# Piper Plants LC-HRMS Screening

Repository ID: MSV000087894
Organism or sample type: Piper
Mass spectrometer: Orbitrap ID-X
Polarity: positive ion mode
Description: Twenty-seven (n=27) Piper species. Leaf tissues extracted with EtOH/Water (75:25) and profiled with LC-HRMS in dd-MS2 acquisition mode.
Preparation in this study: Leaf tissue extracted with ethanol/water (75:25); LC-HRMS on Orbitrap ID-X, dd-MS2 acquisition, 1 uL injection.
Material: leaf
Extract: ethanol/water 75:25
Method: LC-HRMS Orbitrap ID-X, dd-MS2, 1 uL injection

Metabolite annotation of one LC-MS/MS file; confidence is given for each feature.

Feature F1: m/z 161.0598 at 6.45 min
{"productMz": [55.018, 78.930, 79.054, 91.054, 95.049, 103.054, 105.070, 115.054, 118.041, 133.065], "intensity": [8, 11, 67, 6, 21, 29, 100, 40, 4, 23], "assignment": ["C3H3O+", "", "C6H7+ loss of C4H2O2", "C7H7+ loss of C3H2O2", "C6H7O+ loss of C4H2O", "C8H7+ loss of C2H2O2", "C8H9+ loss of C2O2", "C9H7+ loss of CH2O2", "", "C9H9O+ loss of CO"]}
Composition C10H9O2+; not identified further.

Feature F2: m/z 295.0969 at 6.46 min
{"productMz": [123.044, 135.044, 147.044, 157.064, 185.059, 203.085, 221.096, 231.080, 249.091, 277.086], "intensity": [100, 24, 99, 26, 48, 49, 26, 48, 70, 28], "assignment": ["C7H7O2+", "C8H7O2+", "C9H7O2+", "C11H9O+", "C12H9O2+", "C16H11+ loss of C2H4O4", "C16H13O+ loss of C2H2O3", "C17H11O+ loss of CH2O2 + H2O", "C17H13O2+ loss of CH2O2", "C18H13O3+ loss of H2O"]}
Composition C18H15O4+; not identified further.

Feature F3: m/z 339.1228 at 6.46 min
{"productMz": [123.044, 131.049, 135.044, 137.060, 147.044, 149.060, 154.123, 161.060, 231.081, 249.092], "intensity": [100, 19, 15, 19, 19, 28, 25, 50, 16, 22], "assignment": ["C7H7O2+", "C9H7O+", "C8H7O2+", "C8H9O2+", "C9H7O2+", "C9H9O2+", "", "C10H9O2+", "", ""]}
Composition C20H19O5+; not identified further.

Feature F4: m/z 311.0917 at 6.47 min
{"productMz": [119.049, 123.044, 131.049, 137.060, 147.044, 149.060, 173.060, 219.081, 225.055, 233.097], "intensity": [9, 100, 9, 10, 20, 11, 9, 12, 12, 9], "assignment": ["C8H7O+", "C7H7O2+", "C9H7O+", "C8H9O2+", "C9H7O2+", "C9H9O2+", "C11H9O2+", "", "C14H9O3+ loss of C4H6O2", "C17H13O+ loss of CH2O4"]}
Composition C18H15O5+; not identified further.

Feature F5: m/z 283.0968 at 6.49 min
{"productMz": [91.054, 119.049, 123.044, 145.065, 147.044, 161.060, 173.060, 191.086, 219.081, 237.091], "intensity": [4, 10, 100, 11, 25, 5, 12, 17, 15, 13], "assignment": ["C7H7+", "C8H7O+", "C7H7O2+", "C10H9O+", "C9H7O2+", "C10H9O2+", "C11H9O2+", "C15H11+ loss of C2H4O4", "C16H11O+ loss of CH2O2 + H2O", "C16H13O2+ loss of CH2O2"]}
Composition C17H15O4+; not identified further.

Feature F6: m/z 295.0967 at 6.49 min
{"productMz": [103.054, 123.044, 131.049, 137.060, 149.060, 161.060, 173.060, 187.076, 233.096, 251.107], "intensity": [6, 100, 17, 71, 36, 17, 4, 7, 4, 4], "assignment": ["C8H7+", "C7H7O2+", "C9H7O+", "C8H9O2+", "C9H9O2+", "C10H9O2+", "C11H9O2+", "C12H11O2+", "C17H13O+ loss of CH2O3", ""]}
Composition C18H15O4+; not identified further.

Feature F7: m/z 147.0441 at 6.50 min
{"productMz": [64.927, 65.038, 91.054, 105.954, 119.049], "intensity": [34, 17, 100, 5, 16], "assignment": ["", "C5H5+ loss of C4H2O2", "C7H7+ loss of C2O2", "", "C8H7O+ loss of CO"]}
Composition C9H7O2+; not identified further.

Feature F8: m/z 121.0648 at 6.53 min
{"productMz": [51.023, 53.039, 55.018, 65.039, 77.039, 91.055, 93.070, 95.050, 103.055, 121.065], "intensity": [12, 7, 74, 7, 27, 56, 15, 100, 22, 14], "assignment": ["C4H3+ loss of C4H6O", "C4H5+ loss of C4H4O", "C3H3O+ loss of C5H6", "C5H5+ loss of C3H4O", "C6H5+ loss of C2H4O", "C7H7+ loss of CH2O", "C7H9+ loss of CO", "C6H7O+ loss of C2H2", "C8H7+ loss of H2O", "C8H9O+ precursor"]}
Composition C8H9O+; not identified further.

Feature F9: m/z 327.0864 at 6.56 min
{"productMz": [191.085, 207.080, 219.080, 235.076, 239.071, 251.070, 263.070, 279.066, 281.081, 291.066], "intensity": [24, 23, 24, 62, 18, 100, 46, 67, 26, 33], "assignment": ["C15H11+", "C15H11O+", "C16H11O+", "C16H11O2+ loss of C2H4O4", "C15H11O3+ loss of C3H4O3", "C16H11O3+ loss of C2H4O3", "C17H11O3+ loss of CH2O2 + H2O", "C17H11O4+ loss of CH4O2", "C17H13O4+ loss of CH2O2", ""]}
Composition C18H15O6+; not identified further.

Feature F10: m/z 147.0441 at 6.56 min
{"productMz": [64.927, 65.038, 91.054, 105.954, 119.049], "intensity": [37, 16, 100, 5, 24], "assignment": ["", "C5H5+ loss of C4H2O2", "C7H7+ loss of C2O2", "", "C8H7O+ loss of CO"]}
Composition C9H7O2+; not identified further.

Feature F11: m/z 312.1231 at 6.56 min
{"productMz": [107.049, 135.044, 148.039, 172.076, 223.063, 241.074, 253.074, 264.102, 282.113, 294.113], "intensity": [37, 66, 29, 42, 51, 96, 63, 100, 80, 56], "assignment": ["C7H7O+", "C8H7O2+", "C8H6NO2+", "C11H10NO+", "C14H9NO2+•", "C14H11NO3+•", "C15H11NO3+•", "C17H14NO2+ loss of CH4O2", "", ""]}
C18H18NO4+; most likely C18H17NO4 as [M+H]+. No structure assigned.

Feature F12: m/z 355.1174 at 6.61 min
{"productMz": [123.044, 131.049, 135.044, 136.052, 137.060, 147.044, 148.052, 163.039, 165.055, 187.039], "intensity": [82, 21, 44, 24, 17, 100, 81, 60, 19, 18], "assignment": ["C7H7O2+", "C9H7O+", "C8H7O2+", "C8H8O2+•", "C8H9O2+", "C9H7O2+", "C9H8O2+•", "C9H7O3+", "C9H9O3+", "C11H7O3+"]}
C20H19O6+; most likely C20H18O6 as [M+H]+. No structure assigned.

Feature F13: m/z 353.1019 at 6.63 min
{"productMz": [79.054, 107.049, 111.044, 117.033, 119.049, 135.044, 139.039, 145.028, 163.039, 163.075], "intensity": [22, 100, 21, 23, 19, 71, 18, 21, 32, 12], "assignment": ["C6H7+", "C7H7O+", "C6H7O2+", "C8H5O+", "C8H7O+", "C8H7O2+", "C7H7O3+", "C9H5O2+", "C9H7O3+", "C10H11O2+"]}
Composition C20H17O6+; not identified further.

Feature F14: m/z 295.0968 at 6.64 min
{"productMz": [123.044, 135.044, 147.044, 185.060, 203.086, 226.063, 231.081, 249.092, 254.058, 277.086], "intensity": [100, 23, 48, 29, 44, 22, 34, 45, 29, 30], "assignment": ["C7H7O2+", "C8H7O2+", "C9H7O2+", "C12H9O2+", "C16H11+ loss of C2H4O4", "C14H10O3+•", "", "", "C15H10O4+•", ""]}
Composition C18H15O4+; not identified further.

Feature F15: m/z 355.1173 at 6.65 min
{"productMz": [123.044, 131.049, 135.044, 136.052, 147.044, 148.052, 149.060, 163.039, 165.055, 187.039], "intensity": [79, 18, 45, 29, 100, 86, 17, 59, 15, 20], "assignment": ["C7H7O2+", "C9H7O+", "C8H7O2+", "C8H8O2+•", "C9H7O2+", "C9H8O2+•", "C9H9O2+", "C9H7O3+", "C9H9O3+", "C11H7O3+"]}
C20H19O6+; most likely C20H18O6 as [M+H]+. No structure assigned.

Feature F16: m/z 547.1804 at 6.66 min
{"productMz": [123.044, 131.049, 147.044, 148.052, 149.060, 163.039, 165.055, 187.039, 193.086, 309.077], "intensity": [100, 8, 67, 32, 17, 33, 21, 46, 20, 31], "assignment": ["C7H7O2+", "C9H7O+", "C9H7O2+", "C9H8O2+•", "C9H9O2+", "C9H7O3+", "C9H9O3+", "C11H7O3+", "C11H13O3+", ""]}
Composition C27H31O12+; not identified further.

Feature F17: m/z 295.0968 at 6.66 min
{"productMz": [103.054, 123.044, 131.049, 133.065, 137.060, 141.070, 149.060, 161.060, 169.065, 187.075], "intensity": [18, 100, 28, 7, 15, 7, 29, 54, 9, 11], "assignment": ["C8H7+", "C7H7O2+", "C9H7O+", "C9H9O+", "C8H9O2+", "C11H9+", "C9H9O2+", "C10H9O2+", "C12H9O+", "C12H11O2+"]}
Composition C18H15O4+; not identified further.

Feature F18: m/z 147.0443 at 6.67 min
{"productMz": [64.927, 65.038, 91.054, 119.049], "intensity": [4, 13, 100, 20], "assignment": ["", "C5H5+ loss of C4H2O2", "C7H7+ loss of C2O2", "C8H7O+ loss of CO"]}
Composition C9H7O2+; not identified further.

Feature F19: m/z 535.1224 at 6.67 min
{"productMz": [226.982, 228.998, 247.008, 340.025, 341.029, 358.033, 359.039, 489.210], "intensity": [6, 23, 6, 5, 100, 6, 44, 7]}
Not annotated.

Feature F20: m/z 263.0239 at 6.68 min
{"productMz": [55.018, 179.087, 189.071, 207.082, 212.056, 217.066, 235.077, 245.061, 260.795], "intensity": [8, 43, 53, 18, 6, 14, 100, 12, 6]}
Not annotated.

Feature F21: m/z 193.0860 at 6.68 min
{"productMz": [55.018, 67.054, 81.070, 91.054, 95.049, 109.065, 119.049, 137.060, 147.044], "intensity": [100, 5, 9, 32, 21, 4, 29, 5, 8], "assignment": ["C3H3O+", "C5H7+", "C6H9+", "C7H7+", "C6H7O+ loss of C5H6O2", "C7H9O+ loss of C4H4O2", "C8H7O+ loss of C3H6O2", "C8H9O2+ loss of C3H4O", "C9H7O2+ loss of C2H6O"]}
Composition C11H13O3+; not identified further.

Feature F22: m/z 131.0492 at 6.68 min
{"productMz": [77.038, 95.049, 103.054], "intensity": [19, 31, 100], "assignment": ["C6H5+ loss of C3H2O", "", "C8H7+ loss of CO"]}
Composition C9H7O+; not identified further.

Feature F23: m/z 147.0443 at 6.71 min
{"productMz": [65.038, 91.054, 119.049], "intensity": [14, 100, 23], "assignment": ["C5H5+ loss of C4H2O2", "C7H7+ loss of C2O2", "C8H7O+ loss of CO"]}
Composition C9H7O2+; not identified further.

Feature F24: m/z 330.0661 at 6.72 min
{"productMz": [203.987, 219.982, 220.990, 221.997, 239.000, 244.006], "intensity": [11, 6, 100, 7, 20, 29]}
Unassigned.

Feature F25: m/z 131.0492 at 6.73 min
{"productMz": [77.038, 95.049, 103.054], "intensity": [12, 36, 100], "assignment": ["C6H5+ loss of C3H2O", "", "C8H7+ loss of CO"]}
Composition C9H7O+; not identified further.

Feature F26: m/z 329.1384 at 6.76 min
{"productMz": [107.049, 119.049, 123.044, 135.044, 137.060, 145.065, 147.044, 167.071, 175.076, 177.091], "intensity": [14, 14, 100, 20, 22, 15, 18, 14, 21, 16], "assignment": ["C7H7O+", "C8H7O+", "C7H7O2+", "C8H7O2+", "C8H9O2+", "C10H9O+", "C9H7O2+", "C9H11O3+", "C11H11O2+", "C11H13O2+"]}
Composition C19H21O5+; not identified further.

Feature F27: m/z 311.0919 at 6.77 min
{"productMz": [115.054, 123.044, 133.028, 143.049, 147.044, 161.060, 163.039, 173.060, 219.081, 237.092], "intensity": [16, 100, 12, 16, 20, 26, 12, 21, 14, 12], "assignment": ["C9H7+", "C7H7O2+", "C8H5O2+", "C10H7O+", "C9H7O2+", "C10H9O2+", "C9H7O3+", "C11H9O2+", "", ""]}
Composition C18H15O5+; not identified further.

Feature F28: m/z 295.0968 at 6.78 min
{"productMz": [119.049, 123.044, 131.049, 137.060, 147.044, 149.060, 159.080, 161.060, 219.080, 269.081], "intensity": [14, 100, 21, 20, 20, 23, 20, 34, 14, 16], "assignment": ["C8H7O+", "C7H7O2+", "C9H7O+", "C8H9O2+", "C9H7O2+", "C9H9O2+", "C11H11O+", "C10H9O2+", "C16H11O+ loss of C2H4O3", "C16H13O4+ loss of C2H2"]}
Composition C18H15O4+; not identified further.

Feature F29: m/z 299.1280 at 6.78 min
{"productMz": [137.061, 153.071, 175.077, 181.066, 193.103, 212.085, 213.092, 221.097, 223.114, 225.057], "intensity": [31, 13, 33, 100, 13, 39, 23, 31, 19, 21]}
No annotation.

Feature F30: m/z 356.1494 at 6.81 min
{"productMz": [103.054, 131.049, 134.060, 135.044, 149.060, 162.055], "intensity": [32, 100, 42, 16, 57, 32], "assignment": ["C8H7+", "C9H7O+", "C8H8NO+", "C8H7O2+", "C9H9O2+", "C9H8NO2+"]}
Tentative composition C20H22NO5+.

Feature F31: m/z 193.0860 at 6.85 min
{"productMz": [55.018, 91.054, 103.054, 119.049, 137.060, 147.044], "intensity": [10, 59, 5, 100, 11, 99], "assignment": ["C3H3O+", "C7H7+", "C8H7+ loss of C3H6O3", "C8H7O+ loss of C3H6O2", "C8H9O2+ loss of C3H4O", "C9H7O2+ loss of C2H6O"]}
Composition C11H13O3+; not identified further.

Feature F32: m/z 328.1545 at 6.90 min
{"productMz": [91.054, 93.070, 103.054, 107.049, 121.065, 162.055, 176.071], "intensity": [5, 15, 6, 43, 100, 19, 14], "assignment": ["C7H7+", "C7H9+", "C8H7+", "C7H7O+", "C8H9O+", "C9H8NO2+", "C10H10NO2+"]}
Composition C19H22NO4+; not identified further.

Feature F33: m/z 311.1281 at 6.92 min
{"productMz": [103.054, 119.049, 123.044, 131.049, 137.060, 145.065, 147.044, 161.060, 173.060, 175.075], "intensity": [11, 6, 100, 16, 8, 16, 10, 12, 16, 11], "assignment": ["C8H7+", "C8H7O+", "C7H7O2+", "C9H7O+", "C8H9O2+", "C10H9O+", "C9H7O2+", "C10H9O2+", "C11H9O2+", "C11H11O2+"]}
Composition C19H19O4+; not identified further.

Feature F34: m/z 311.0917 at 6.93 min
{"productMz": [123.044, 137.060, 147.044, 219.081, 235.076, 237.092, 247.076, 249.055, 263.071, 265.085], "intensity": [98, 46, 45, 44, 100, 49, 33, 45, 40, 32], "assignment": ["C7H7O2+", "C8H9O2+", "C9H7O2+", "C16H11O+ loss of C2H4O4", "C16H11O2+ loss of C2H4O3", "", "C17H11O2+ loss of CH2O2 + H2O", "C16H9O3+ loss of C2H6O2", "C17H11O3+ loss of CH4O2", "C17H13O3+ loss of CH2O2"]}
Composition C18H15O5+; not identified further.
Chance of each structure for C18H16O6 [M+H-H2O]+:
0.06 Americanin D, O=CC=Cc1cc(O)c2c(c1)C(CO)C(c1ccc(O)c(O)c1)O2
0.04 Americanin a, O=CC=Cc1ccc2c(c1)OC(CO)C(c1ccc(O)c(O)c1)O2
0.90 none of these

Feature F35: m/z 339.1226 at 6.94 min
{"productMz": [119.049, 145.101, 147.044, 155.085, 157.065, 177.055, 183.081, 185.060, 186.067, 201.091], "intensity": [11, 8, 15, 22, 12, 14, 22, 16, 32, 100], "assignment": ["C8H7O+", "C11H13+", "C9H7O2+", "C12H11+", "C11H9O+", "C10H9O3+", "C13H11O+", "C12H9O2+", "C12H10O2+•", "C13H13O2+"]}
Composition C20H19O5+; not identified further.

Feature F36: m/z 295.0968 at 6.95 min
{"productMz": [123.044, 135.044, 147.044, 185.060, 193.101, 203.086, 221.096, 231.081, 249.091, 277.087], "intensity": [31, 100, 18, 29, 19, 39, 29, 32, 52, 29], "assignment": ["C7H7O2+", "C8H7O2+", "C9H7O2+", "C12H9O2+", "C15H13+", "C16H11+ loss of C2H4O4", "C16H13O+ loss of C2H2O3", "", "C17H13O2+ loss of CH2O2", ""]}
Composition C18H15O4+; not identified further.

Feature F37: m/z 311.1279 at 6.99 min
{"productMz": [91.054, 103.054, 119.049, 123.044, 131.049, 137.059, 147.044, 149.059, 161.059, 175.076], "intensity": [5, 25, 6, 100, 38, 5, 10, 14, 11, 8], "assignment": ["C7H7+", "C8H7+", "C8H7O+", "C7H7O2+", "C9H7O+", "C8H9O2+", "C9H7O2+", "C9H9O2+", "C10H9O2+", "C11H11O2+"]}
Composition C19H19O4+; not identified further.

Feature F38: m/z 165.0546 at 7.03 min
{"productMz": [55.018, 65.038, 67.054, 68.997, 81.070, 91.054, 95.049, 119.049, 147.044], "intensity": [7, 9, 8, 4, 7, 100, 8, 61, 27], "assignment": ["C3H3O+", "C5H5+", "C5H7+ loss of C4H2O3", "C3HO2+ loss of C6H8O", "C6H9+ loss of C3O3", "C7H7+ loss of C2H2O3", "C6H7O+ loss of C3H2O2", "C8H7O+ loss of CH2O2", "C9H7O2+ loss of H2O"]}
Composition C9H9O3+; not identified further. Likely class: Cinnamic acids and derivatives.
